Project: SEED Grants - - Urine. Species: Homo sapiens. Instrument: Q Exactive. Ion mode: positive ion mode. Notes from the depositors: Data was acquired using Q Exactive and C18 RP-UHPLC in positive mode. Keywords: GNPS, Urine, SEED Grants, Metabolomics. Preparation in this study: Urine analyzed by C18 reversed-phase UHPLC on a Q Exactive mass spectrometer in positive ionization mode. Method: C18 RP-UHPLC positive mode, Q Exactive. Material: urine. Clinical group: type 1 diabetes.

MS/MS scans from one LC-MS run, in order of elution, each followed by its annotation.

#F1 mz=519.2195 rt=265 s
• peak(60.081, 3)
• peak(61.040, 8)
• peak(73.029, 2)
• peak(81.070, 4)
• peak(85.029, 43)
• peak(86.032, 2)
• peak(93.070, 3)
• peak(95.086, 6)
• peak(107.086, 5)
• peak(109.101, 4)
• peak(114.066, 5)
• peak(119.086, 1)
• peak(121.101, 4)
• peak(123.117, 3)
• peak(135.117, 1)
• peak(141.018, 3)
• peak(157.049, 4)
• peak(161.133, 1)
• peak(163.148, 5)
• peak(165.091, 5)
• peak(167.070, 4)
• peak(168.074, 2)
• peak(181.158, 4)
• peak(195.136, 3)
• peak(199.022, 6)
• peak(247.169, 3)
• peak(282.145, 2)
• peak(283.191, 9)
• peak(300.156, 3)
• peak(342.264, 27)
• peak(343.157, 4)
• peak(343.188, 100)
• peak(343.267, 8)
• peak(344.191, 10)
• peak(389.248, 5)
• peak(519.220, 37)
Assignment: C25H36NaO10+; most likely C25H36O10 as [M+Na]+. No structure assigned. (p = 0.98).
Possible structures for C25H36O10 [M+Na]+ (probability): alpha-CMBHC glucuronide, Cc1c(C)c2c(c(C)c1OC1OC(C(=O)O)C(O)C(O)C1O)CCC(C)(CCCC(C)C(=O)O)O2 10% | not listed 90%
Assigned peaks: 519.220 C25H36NaO10+ (precursor) | 343.188 C19H28NaO4+ | 283.191 C16H27O4+ | 199.022 C6H8NaO6+ | 167.070 C9H11O3+ | 165.091 C10H13O2+ | 163.148 C12H19+ | 109.101 C8H13+ | 107.086 C8H11+ | 95.086 C7H11+ | 85.029 C4H5O2+ | 81.070 C6H9+

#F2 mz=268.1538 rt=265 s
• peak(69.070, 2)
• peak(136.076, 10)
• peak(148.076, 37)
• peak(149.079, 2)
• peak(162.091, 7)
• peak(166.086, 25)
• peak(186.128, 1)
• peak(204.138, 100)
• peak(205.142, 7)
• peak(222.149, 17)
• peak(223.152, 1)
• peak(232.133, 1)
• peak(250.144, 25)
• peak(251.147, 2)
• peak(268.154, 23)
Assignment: C14H22NO4+; most likely C14H21NO4 as [M+H]+. No structure assigned. Likely class: Carboxylic acids and derivatives. (p = 0.86).
Assigned peaks: 268.154 C14H22NO4+ (precursor) | 250.144 C14H20NO3+ loss of H2O | 222.149 C13H20NO2+ loss of CH2O2 | 204.138 C13H18NO+ loss of CH2O2 + H2O | 166.086 C9H12NO2+ | 162.091 C10H12NO+ | 148.076 C9H10NO+ | 136.076 C8H10NO+

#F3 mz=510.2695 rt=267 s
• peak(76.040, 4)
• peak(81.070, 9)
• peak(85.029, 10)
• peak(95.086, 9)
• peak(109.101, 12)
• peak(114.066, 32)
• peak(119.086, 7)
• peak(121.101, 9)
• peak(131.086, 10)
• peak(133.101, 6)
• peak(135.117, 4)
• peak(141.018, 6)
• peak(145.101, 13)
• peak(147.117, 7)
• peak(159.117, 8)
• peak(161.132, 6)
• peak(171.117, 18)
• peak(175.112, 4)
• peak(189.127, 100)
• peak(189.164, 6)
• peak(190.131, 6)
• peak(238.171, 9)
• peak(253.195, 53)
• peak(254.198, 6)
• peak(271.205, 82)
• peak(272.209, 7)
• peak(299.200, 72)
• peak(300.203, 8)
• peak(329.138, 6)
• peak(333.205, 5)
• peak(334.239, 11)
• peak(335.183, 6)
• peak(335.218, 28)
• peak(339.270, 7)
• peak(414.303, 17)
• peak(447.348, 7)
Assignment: C26H40NO9+; most likely C26H36O9 as [M+NH4]+. No structure assigned. Likely class: Prenol lipids. (p = 0.95).
Assigned peaks: 333.205 C20H29O4+ | 299.200 C20H27O2+ | 271.205 C19H27O+ | 253.195 C19H25+ | 189.164 C14H21+ | 189.127 C13H17O+ | 171.117 C13H15+ | 161.132 C12H17+ | 159.117 C12H15+ | 147.117 C11H15+ | 145.101 C11H13+ | 141.018 C6H5O4+ | 133.101 C10H13+ | 131.086 C10H11+ | 121.101 C9H13+ | 119.086 C9H11+ | 109.101 C8H13+ | 95.086 C7H11+ | 85.029 C4H5O2+ | 81.070 C6H9+

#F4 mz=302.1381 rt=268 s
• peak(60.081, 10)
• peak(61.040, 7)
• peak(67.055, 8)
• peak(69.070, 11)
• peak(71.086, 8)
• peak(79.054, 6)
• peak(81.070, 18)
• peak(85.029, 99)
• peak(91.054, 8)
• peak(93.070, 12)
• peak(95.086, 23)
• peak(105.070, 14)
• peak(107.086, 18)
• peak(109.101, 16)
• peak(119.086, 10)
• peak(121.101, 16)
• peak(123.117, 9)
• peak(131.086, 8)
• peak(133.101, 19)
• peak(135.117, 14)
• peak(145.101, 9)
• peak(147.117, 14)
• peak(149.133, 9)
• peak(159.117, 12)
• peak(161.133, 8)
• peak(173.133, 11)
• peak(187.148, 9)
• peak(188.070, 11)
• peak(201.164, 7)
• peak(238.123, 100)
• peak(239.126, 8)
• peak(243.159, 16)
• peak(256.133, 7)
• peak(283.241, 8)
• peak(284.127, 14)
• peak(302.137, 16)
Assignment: Ion formula C17H20NO4+; adduct and structure open. (p = 0.99).
Assigned peaks: 302.137 C17H20NO4+ (precursor) | 284.127 C17H18NO3+ loss of H2O | 256.133 C16H18NO2+ loss of CH2O2 | 238.123 C16H16NO+ loss of CH2O2 + H2O | 188.070 C11H10NO2+ | 187.148 C14H19+ | 173.133 C13H17+ | 161.133 C12H17+ | 159.117 C12H15+ | 149.133 C11H17+ | 147.117 C11H15+ | 145.101 C11H13+ | 135.117 C10H15+ | 133.101 C10H13+ | 131.086 C10H11+ | 123.117 C9H15+ | 121.101 C9H13+ | 119.086 C9H11+ | 109.101 C8H13+ | 107.086 C8H11+ | 105.070 C8H9+ | 95.086 C7H11+ | 93.070 C7H9+ | 91.054 C7H7+ | 85.029 C4H5O2+ | 81.070 C6H9+ | 79.054 C6H7+ | 71.086 C5H11+ | 69.070 C5H9+ | 67.055 C5H7+ | 60.081 C3H10N+

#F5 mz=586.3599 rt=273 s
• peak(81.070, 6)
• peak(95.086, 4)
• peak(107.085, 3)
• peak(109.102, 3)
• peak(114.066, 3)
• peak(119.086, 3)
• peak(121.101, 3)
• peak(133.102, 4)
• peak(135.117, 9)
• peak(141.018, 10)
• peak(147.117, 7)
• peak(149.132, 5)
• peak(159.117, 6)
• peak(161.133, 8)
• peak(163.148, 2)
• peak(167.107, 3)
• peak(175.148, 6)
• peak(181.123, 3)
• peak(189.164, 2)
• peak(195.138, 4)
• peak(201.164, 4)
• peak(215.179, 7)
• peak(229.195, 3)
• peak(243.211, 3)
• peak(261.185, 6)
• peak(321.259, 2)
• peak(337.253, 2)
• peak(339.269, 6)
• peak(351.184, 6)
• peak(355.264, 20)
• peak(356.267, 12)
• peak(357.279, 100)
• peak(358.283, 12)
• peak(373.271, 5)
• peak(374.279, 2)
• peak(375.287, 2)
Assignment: C30H52NO10+; most likely C30H48O10 as [M+NH4]+. No structure assigned. Likely class: Steroids and steroid derivatives. (p = 0.96).
Possible structures for C30H48O10 [M+NH4]+ (probability): CC(CCC(=O)O)C1CCC2C3C(O)CC4CC(OC5OC(C(=O)O)C(O)C(O)C5O)CCC4(C)C3CCC12C 14% | chenodeoxycholoyl-24-O-(beta-glucuronate), CC(CCC(=O)OC1OC(C(=O)O)C(O)C(O)C1O)C1CCC2C3C(O)CC4CC(O)CCC4(C)C3CCC12C 11% | hyodeoxycholate 6-O-(beta-glucuronate), CC(CCC(=O)O)C1CCC2C3CC(OC4OC(C(=O)O)C(O)C(O)C4O)C4CC(O)CCC4(C)C3CCC12C 6% | deoxycholic acid 3-glucuronide, CC(CCC(=O)O)C1CCC2C3CCC4CC(OC5OC(C(=O)O)C(O)C(O)C5O)CCC4(C)C3CC(O)C12C 5% | not listed 64%
Assigned peaks: 357.279 C24H37O2+ | 261.185 C17H25O2+ | 215.179 C16H23+ | 175.148 C13H19+ | 161.133 C12H17+ | 159.117 C12H15+ | 149.132 C11H17+ | 147.117 C11H15+ | 141.018 C6H5O4+ | 135.117 C10H15+ | 81.070 C6H9+

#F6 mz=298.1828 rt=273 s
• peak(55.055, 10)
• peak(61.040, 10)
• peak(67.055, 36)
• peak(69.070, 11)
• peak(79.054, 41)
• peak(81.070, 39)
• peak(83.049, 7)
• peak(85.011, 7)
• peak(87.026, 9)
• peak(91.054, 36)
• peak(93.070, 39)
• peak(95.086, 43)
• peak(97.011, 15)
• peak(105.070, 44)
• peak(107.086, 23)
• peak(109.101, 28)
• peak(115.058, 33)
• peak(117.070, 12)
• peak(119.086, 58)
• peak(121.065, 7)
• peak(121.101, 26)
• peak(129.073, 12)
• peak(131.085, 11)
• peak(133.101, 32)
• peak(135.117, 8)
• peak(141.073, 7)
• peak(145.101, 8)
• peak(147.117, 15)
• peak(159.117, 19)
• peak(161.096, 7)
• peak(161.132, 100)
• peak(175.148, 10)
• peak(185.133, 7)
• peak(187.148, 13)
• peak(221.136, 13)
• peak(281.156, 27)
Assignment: Level 4: C16H28NO2S+.
Assigned peaks: 187.148 C14H19+ | 185.133 C14H17+ | 175.148 C13H19+ | 161.132 C12H17+ | 161.096 C11H13O+ | 159.117 C12H15+ | 147.117 C11H15+ | 145.101 C11H13+ | 141.073 C8H13S+ | 135.117 C10H15+ | 133.101 C10H13+ | 131.085 C10H11+ | 129.073 C7H13S+ | 121.101 C9H13+ | 121.065 C8H9O+ | 119.086 C9H11+ | 117.070 C9H9+ | 115.058 C6H11S+ | 109.101 C8H13+ | 107.086 C8H11+ | 105.070 C8H9+ | 97.011 C5H5S+ | 95.086 C7H11+ | 93.070 C7H9+ | 91.054 C7H7+ | 87.026 C4H7S+ | 85.011 C4H5S+ | 83.049 C5H7O+ | 81.070 C6H9+ | 79.054 C6H7+ | 69.070 C5H9+ | 67.055 C5H7+ | 55.055 C4H7+

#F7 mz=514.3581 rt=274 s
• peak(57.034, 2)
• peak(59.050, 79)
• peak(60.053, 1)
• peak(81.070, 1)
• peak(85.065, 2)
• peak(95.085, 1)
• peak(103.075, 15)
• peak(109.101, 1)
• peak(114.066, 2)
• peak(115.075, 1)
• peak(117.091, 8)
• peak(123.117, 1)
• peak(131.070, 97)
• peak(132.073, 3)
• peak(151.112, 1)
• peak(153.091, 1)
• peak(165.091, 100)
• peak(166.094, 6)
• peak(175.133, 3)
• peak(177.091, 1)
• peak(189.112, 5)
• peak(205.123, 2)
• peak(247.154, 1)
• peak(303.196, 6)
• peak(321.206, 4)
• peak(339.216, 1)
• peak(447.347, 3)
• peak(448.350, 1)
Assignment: C24H52NO10+; most likely C24H48O10 as [M+NH4]+. No structure assigned. (p = 0.97).
Possible structures for C24H48O10 [M+NH4]+ (probability): CC(O)COC(C)COC(C)COC(C)COC(C)COC(C)COC(C)COC(C)C(=O)O (in silico) 12% | CC(O)COC(C)COC(C)COC(C)C(=O)OC(C)COC(C)COC(C)COC(C)CO 7% | CC(O)COC(C)COC(C)COC(C)COC(C)COC(C)COC(C)COCCC(=O)O 4% | not listed 77%
Assigned peaks: 189.112 C9H17O4+ | 165.091 C10H13O2+ | 131.070 C6H11O3+ | 117.091 C6H13O2+ | 103.075 C5H11O2+ | 59.050 C3H7O+

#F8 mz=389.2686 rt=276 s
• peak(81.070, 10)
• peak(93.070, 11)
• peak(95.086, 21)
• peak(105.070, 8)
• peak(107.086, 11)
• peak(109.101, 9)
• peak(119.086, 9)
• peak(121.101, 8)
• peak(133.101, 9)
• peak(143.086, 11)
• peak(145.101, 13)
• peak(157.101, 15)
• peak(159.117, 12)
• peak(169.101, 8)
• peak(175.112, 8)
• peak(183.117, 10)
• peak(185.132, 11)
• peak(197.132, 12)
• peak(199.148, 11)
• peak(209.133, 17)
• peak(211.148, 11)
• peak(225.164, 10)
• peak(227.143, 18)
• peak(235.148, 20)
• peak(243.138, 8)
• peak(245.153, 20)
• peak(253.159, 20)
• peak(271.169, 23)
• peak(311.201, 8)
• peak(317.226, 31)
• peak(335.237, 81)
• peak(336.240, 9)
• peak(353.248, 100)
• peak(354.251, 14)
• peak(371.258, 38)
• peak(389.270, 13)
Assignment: Ion formula C24H37O4+; adduct and structure open. Likely class: Steroids and steroid derivatives. (p = 1.00).
Assigned peaks: 389.270 C24H37O4+ (precursor) | 371.258 C24H35O3+ loss of H2O | 353.248 C24H33O2+ loss of 2 H2O | 335.237 C24H31O+ loss of 3 H2O | 317.226 C24H29+ loss of H8O4 | 311.201 C21H27O2+ loss of C3H10O2 | 271.169 C18H23O2+ | 245.153 C16H21O2+ | 243.138 C16H19O2+ | 227.143 C16H19O+ | 225.164 C17H21+ | 211.148 C16H19+ | 209.133 C16H17+ | 199.148 C15H19+ | 197.132 C15H17+ | 185.132 C14H17+ | 183.117 C14H15+ | 175.112 C12H15O+ | 169.101 C13H13+ | 159.117 C12H15+ | 157.101 C12H13+ | 145.101 C11H13+ | 143.086 C11H11+ | 133.101 C10H13+ | 121.101 C9H13+ | 119.086 C9H11+ | 109.101 C8H13+ | 107.086 C8H11+ | 105.070 C8H9+ | 95.086 C7H11+ | 93.070 C7H9+ | 81.070 C6H9+
